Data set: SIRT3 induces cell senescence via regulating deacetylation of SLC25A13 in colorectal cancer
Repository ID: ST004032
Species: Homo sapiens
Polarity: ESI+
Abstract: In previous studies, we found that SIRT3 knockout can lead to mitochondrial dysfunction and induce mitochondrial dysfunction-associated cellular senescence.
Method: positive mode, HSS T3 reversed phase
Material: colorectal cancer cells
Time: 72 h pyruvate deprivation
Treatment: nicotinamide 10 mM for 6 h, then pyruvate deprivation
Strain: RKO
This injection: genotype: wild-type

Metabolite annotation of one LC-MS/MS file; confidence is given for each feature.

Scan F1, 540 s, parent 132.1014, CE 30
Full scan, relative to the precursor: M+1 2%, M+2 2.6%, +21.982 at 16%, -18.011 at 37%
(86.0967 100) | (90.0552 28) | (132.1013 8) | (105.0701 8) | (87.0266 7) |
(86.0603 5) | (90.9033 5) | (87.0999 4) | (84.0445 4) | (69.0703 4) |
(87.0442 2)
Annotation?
C6H14NO2+; most likely C6H13NO2 as [M+H]+. No structure assigned. Likely class: Carboxylic acids and derivatives.
Peak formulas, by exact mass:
  132.1013 C6H14NO2+ precursor
  90.0552 C3H8NO2+ (C3H6 lost)
  86.0967 C5H12N+ (CH2O2 lost)
  86.0603 C4H8NO+ (C2H6O lost)
  84.0445 C4H6NO+ (C2H8O lost)
Chance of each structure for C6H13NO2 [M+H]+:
  0.32 Leucine, CC(C)CC(N)C(=O)O
  0.05 Isoleucine, CCC(C)C(N)C(=O)O
  0.63 none of these

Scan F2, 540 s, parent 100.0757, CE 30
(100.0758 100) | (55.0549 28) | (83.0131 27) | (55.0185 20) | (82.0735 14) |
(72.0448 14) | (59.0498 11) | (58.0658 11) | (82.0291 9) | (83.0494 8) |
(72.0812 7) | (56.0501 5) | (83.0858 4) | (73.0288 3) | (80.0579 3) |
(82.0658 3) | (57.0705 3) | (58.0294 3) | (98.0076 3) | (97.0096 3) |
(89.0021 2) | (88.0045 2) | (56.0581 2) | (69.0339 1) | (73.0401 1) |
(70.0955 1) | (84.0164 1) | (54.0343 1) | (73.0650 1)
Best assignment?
Ion formula C5H10NO+; adduct and structure open.
Peak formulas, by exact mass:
  100.0758 C5H10NO+ precursor
  83.0494 C5H7O+ (NH3 lost)
  82.0658 C5H8N+ (H2O lost)
  72.0812 C4H10N+ (CO lost)
  72.0448 C3H6NO+ (C2H4 lost)
  59.0498 C3H7O+ (C2H3N lost)
  58.0658 C3H8N+ (C2H2O lost)
  58.0294 C2H4NO+ (C3H6 lost)
  57.0705 C4H9+ (HNCO lost)
  56.0501 C3H6N+ (C2H4O lost)
  55.0549 C4H7+ (CH3NO lost)
  55.0185 C3H3O+ (C2H7N lost)

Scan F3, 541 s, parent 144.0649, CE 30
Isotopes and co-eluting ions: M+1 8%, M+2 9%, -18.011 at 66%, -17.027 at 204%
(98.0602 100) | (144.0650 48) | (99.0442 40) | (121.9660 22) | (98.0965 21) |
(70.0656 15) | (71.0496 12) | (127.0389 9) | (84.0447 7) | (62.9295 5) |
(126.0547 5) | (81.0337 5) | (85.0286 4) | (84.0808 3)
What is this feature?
Ion formula C6H10NO3+; adduct and structure open.
Peak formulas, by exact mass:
  144.0650 C6H10NO3+ precursor
  127.0389 C6H7O3+ (NH3 lost)
  126.0547 C6H8NO2+ (H2O lost)
  99.0442 C5H7O2+ (CH3NO lost)
  98.0602 C5H8NO+ (CH2O2 lost)
  85.0286 C4H5O2+ (C2H5NO lost)
  84.0447 C4H6NO+ (C2H4O2 lost)
  81.0337 C5H5O+ (CH5NO2 lost)
  71.0496 C4H7O+ (C2H3NO2 lost)
  70.0656 C4H8N+ (C2H2O3 lost)

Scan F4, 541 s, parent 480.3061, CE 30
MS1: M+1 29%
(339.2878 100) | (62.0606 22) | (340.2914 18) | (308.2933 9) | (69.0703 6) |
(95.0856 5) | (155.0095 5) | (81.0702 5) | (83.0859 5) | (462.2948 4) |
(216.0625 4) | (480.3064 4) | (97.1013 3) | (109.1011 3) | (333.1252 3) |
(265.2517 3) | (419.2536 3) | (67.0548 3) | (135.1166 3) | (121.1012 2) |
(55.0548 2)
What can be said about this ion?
[M+H]+ of LPE 18:1, C23H46NO7P (rule-based lipid annotation).
Peak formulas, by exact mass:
  480.3064 C23H47NO7P+ precursor
  339.2878 C21H39O3+
  308.2933 C20H38NO+
  155.0095 C3H8O5P+
  95.0856 C7H11+
  83.0859 C6H11+
  81.0702 C6H9+
  69.0703 C5H9+
  62.0606 C2H8NO+

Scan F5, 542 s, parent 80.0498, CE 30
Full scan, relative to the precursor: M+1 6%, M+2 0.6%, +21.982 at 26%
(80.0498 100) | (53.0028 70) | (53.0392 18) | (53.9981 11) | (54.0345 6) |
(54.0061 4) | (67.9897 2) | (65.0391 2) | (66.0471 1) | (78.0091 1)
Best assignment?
No annotation.

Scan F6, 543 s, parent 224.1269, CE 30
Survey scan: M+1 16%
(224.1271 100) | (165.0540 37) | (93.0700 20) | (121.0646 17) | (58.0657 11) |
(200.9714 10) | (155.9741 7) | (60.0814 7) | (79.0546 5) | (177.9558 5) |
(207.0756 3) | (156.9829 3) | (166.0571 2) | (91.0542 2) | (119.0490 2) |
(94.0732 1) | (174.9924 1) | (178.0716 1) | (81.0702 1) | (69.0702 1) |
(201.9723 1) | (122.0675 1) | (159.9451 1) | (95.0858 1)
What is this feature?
Ion formula C12H18NO3+; adduct and structure open.
Peak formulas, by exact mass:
  224.1271 C12H18NO3+ precursor
  165.0540 C9H9O3+ (C3H9N lost)
  121.0646 C8H9O+
  119.0490 C8H7O+
  93.0700 C7H9+
  91.0542 C7H7+
  79.0546 C6H7+
  60.0814 C3H10N+
  58.0657 C3H8N+

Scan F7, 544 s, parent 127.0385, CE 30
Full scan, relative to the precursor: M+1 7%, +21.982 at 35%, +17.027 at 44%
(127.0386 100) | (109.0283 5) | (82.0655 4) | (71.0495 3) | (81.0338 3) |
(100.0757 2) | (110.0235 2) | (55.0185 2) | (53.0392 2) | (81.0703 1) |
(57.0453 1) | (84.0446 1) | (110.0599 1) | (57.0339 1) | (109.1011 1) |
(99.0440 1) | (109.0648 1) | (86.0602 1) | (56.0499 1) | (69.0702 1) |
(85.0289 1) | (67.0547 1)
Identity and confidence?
Ion formula C6H7O3+; adduct and structure open.
Peak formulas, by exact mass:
  127.0386 C6H7O3+ precursor
  109.0283 C6H5O2+ (H2O lost)
  99.0440 C5H7O2+ (CO lost)
  85.0289 C4H5O2+ (C2H2O lost)
  81.0338 C5H5O+ (CH2O2 lost)
  71.0495 C4H7O+ (C2O2 lost)
  57.0339 C3H5O+ (C3H2O2 lost)
  55.0185 C3H3O+ (C3H4O2 lost)
  53.0392 C4H5+ (C2H2O3 lost)

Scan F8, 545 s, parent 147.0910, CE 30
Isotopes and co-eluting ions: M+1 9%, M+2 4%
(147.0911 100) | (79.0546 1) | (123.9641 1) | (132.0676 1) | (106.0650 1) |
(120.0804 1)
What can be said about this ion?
Ion formula C9H11N2+; adduct and structure open.
Peak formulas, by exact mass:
  147.0911 C9H11N2+ precursor
  132.0676 C8H8N2+•
  120.0804 C8H10N+ (HCN lost)
  106.0650 C7H8N+ (C2H3N lost)
  79.0546 C6H7+ (C3H4N2 lost)

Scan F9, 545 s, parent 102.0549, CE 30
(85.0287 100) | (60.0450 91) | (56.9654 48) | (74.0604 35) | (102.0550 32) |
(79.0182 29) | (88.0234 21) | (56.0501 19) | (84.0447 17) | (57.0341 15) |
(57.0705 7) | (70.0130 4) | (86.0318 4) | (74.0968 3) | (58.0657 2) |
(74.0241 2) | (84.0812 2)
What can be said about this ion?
Ion formula C4H8NO2+; adduct and structure open.
Peak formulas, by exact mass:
  102.0550 C4H8NO2+ precursor
  85.0287 C4H5O2+ (NH3 lost)
  84.0447 C4H6NO+ (H2O lost)
  74.0604 C3H8NO+ (CO lost)
  60.0450 C2H6NO+ (C2H2O lost)
  57.0341 C3H5O+ (CH3NO lost)
  56.0501 C3H6N+ (CH2O2 lost)

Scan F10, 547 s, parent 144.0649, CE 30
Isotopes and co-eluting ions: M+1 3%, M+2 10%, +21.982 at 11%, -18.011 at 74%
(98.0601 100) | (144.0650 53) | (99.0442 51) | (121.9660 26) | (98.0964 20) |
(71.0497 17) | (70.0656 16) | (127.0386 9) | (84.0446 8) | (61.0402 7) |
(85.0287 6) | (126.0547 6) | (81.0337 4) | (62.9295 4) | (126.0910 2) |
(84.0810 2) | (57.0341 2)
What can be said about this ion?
Ion formula C6H10NO3+; adduct and structure open.
Peak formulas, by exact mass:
  144.0650 C6H10NO3+ precursor
  127.0386 C6H7O3+ (NH3 lost)
  126.0547 C6H8NO2+ (H2O lost)
  99.0442 C5H7O2+ (CH3NO lost)
  98.0601 C5H8NO+ (CH2O2 lost)
  85.0287 C4H5O2+ (C2H5NO lost)
  84.0446 C4H6NO+ (C2H4O2 lost)
  81.0337 C5H5O+ (CH5NO2 lost)
  71.0497 C4H7O+ (C2H3NO2 lost)
  70.0656 C4H8N+ (C2H2O3 lost)

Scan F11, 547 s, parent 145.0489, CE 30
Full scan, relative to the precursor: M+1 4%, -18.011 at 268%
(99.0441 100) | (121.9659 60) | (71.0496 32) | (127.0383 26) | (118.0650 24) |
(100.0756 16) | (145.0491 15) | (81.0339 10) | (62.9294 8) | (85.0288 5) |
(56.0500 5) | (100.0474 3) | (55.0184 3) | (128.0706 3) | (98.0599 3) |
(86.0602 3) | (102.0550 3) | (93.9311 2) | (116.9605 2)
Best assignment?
Ion formula C6H9O4+; adduct and structure open.
Peak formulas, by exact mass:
  145.0491 C6H9O4+ precursor
  127.0383 C6H7O3+ (H2O lost)
  99.0441 C5H7O2+ (CH2O2 lost)
  85.0288 C4H5O2+ (C2H4O2 lost)
  81.0339 C5H5O+ (CH2O2 + H2O lost)
  71.0496 C4H7O+ (C2H2O3 lost)

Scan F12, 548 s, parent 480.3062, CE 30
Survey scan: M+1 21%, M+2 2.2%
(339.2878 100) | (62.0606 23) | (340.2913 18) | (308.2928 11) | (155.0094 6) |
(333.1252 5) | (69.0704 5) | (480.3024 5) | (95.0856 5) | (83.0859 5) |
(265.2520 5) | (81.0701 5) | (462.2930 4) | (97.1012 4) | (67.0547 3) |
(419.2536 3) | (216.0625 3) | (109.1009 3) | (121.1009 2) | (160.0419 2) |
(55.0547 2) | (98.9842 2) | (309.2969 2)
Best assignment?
LPE 18:1, C23H46NO7P, [M+H]+; lysophosphatidylethanolamine by its class-specific fragments.
Peak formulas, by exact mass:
  480.3024 C23H47NO7P+ precursor
  339.2878 C21H39O3+
  265.2520 C18H33O+
  155.0094 C3H8O5P+
  97.1012 C7H13+
  95.0856 C7H11+
  83.0859 C6H11+
  81.0701 C6H9+
  69.0704 C5H9+
  62.0606 C2H8NO+

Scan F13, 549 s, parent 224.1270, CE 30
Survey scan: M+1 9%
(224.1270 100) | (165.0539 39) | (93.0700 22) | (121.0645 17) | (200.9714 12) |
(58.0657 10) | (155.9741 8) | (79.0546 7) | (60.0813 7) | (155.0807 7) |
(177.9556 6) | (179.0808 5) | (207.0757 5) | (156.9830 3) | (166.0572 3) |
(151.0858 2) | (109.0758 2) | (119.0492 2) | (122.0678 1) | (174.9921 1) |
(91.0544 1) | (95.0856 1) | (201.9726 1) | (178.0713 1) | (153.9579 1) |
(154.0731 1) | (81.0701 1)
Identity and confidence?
Ion formula C12H18NO3+; adduct and structure open.
Peak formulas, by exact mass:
  224.1270 C12H18NO3+ precursor
  165.0539 C9H9O3+ (C3H9N lost)
  121.0645 C8H9O+
  119.0492 C8H7O+
  93.0700 C7H9+
  79.0546 C6H7+
  60.0813 C3H10N+
  58.0657 C3H8N+

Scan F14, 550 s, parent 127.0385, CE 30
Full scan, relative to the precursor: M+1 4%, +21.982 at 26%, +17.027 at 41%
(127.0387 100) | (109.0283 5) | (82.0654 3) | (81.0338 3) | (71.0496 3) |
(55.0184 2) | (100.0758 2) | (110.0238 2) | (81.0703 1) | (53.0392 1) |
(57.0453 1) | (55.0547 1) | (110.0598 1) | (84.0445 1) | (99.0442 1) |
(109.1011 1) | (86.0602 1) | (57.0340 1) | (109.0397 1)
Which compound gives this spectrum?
Ion formula C6H7O3+; adduct and structure open.
Peak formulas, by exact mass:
  127.0387 C6H7O3+ precursor
  109.0283 C6H5O2+ (H2O lost)
  99.0442 C5H7O2+ (CO lost)
  81.0338 C5H5O+ (CH2O2 lost)
  71.0496 C4H7O+ (C2O2 lost)
  57.0340 C3H5O+ (C3H2O2 lost)
  55.0547 C4H7+ (C2O3 lost)
  55.0184 C3H3O+ (C3H4O2 lost)
  53.0392 C4H5+ (C2H2O3 lost)

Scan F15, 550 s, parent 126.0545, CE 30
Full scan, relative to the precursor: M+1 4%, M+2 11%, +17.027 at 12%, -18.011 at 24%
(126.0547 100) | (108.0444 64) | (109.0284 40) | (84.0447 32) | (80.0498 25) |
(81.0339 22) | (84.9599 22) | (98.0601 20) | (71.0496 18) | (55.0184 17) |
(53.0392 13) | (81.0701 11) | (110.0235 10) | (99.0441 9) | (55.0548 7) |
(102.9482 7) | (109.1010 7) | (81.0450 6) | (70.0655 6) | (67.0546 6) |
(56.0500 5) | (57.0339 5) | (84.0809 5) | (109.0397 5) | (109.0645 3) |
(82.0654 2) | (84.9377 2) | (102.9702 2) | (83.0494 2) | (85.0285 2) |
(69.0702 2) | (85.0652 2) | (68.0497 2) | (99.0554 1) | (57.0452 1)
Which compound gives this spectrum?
Ion formula C6H8NO2+; adduct and structure open.
Peak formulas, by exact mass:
  126.0547 C6H8NO2+ precursor
  110.0235 C5H4NO2+ (CH4 lost)
  109.0284 C6H5O2+ (NH3 lost)
  108.0444 C6H6NO+ (H2O lost)
  99.0441 C5H7O2+ (HCN lost)
  98.0601 C5H8NO+ (CO lost)
  84.0447 C4H6NO+ (C2H2O lost)
  81.0339 C5H5O+ (CH3NO lost)
  80.0498 C5H6N+ (CH2O2 lost)
  71.0496 C4H7O+ (C2HNO lost)
  70.0655 C4H8N+ (C2O2 lost)
  67.0546 C5H7+ (CHNO2 lost)
  57.0339 C3H5O+ (C3H3NO lost)
  56.0500 C3H6N+ (C3H2O2 lost)
  55.0548 C4H7+ (C2HNO2 lost)
  55.0184 C3H3O+ (C3H5NO lost)
  53.0392 C4H5+ (C2H3NO2 lost)

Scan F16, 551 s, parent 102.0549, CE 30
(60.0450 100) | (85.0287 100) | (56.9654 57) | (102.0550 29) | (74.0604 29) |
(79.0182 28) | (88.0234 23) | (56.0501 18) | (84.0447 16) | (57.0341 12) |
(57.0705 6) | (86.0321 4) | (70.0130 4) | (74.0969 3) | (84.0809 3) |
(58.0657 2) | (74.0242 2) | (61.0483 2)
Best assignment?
Ion formula C4H8NO2+; adduct and structure open.
Peak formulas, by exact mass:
  102.0550 C4H8NO2+ precursor
  85.0287 C4H5O2+ (NH3 lost)
  84.0447 C4H6NO+ (H2O lost)
  74.0604 C3H8NO+ (CO lost)
  60.0450 C2H6NO+ (C2H2O lost)
  57.0341 C3H5O+ (CH3NO lost)
  56.0501 C3H6N+ (CH2O2 lost)

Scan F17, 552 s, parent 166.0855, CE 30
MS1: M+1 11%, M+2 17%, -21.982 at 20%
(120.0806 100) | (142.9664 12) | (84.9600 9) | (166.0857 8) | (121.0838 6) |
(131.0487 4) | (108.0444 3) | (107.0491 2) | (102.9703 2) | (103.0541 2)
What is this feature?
Ion formula C9H12NO2+; adduct and structure open.
Peak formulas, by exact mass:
  166.0857 C9H12NO2+ precursor
  120.0806 C8H10N+ (CH2O2 lost)

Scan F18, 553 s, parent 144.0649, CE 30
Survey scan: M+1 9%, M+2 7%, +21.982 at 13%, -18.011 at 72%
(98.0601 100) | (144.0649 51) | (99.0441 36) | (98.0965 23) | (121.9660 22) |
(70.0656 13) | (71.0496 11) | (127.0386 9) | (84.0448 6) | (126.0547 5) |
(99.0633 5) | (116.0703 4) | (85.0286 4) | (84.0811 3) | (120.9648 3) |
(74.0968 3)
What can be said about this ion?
Ion formula C6H10NO3+; adduct and structure open.
Peak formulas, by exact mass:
  144.0649 C6H10NO3+ precursor
  127.0386 C6H7O3+ (NH3 lost)
  126.0547 C6H8NO2+ (H2O lost)
  116.0703 C5H10NO2+ (CO lost)
  99.0441 C5H7O2+ (CH3NO lost)
  98.0601 C5H8NO+ (CH2O2 lost)
  84.0448 C4H6NO+ (C2H4O2 lost)
  71.0496 C4H7O+ (C2H3NO2 lost)
  70.0656 C4H8N+ (C2H2O3 lost)
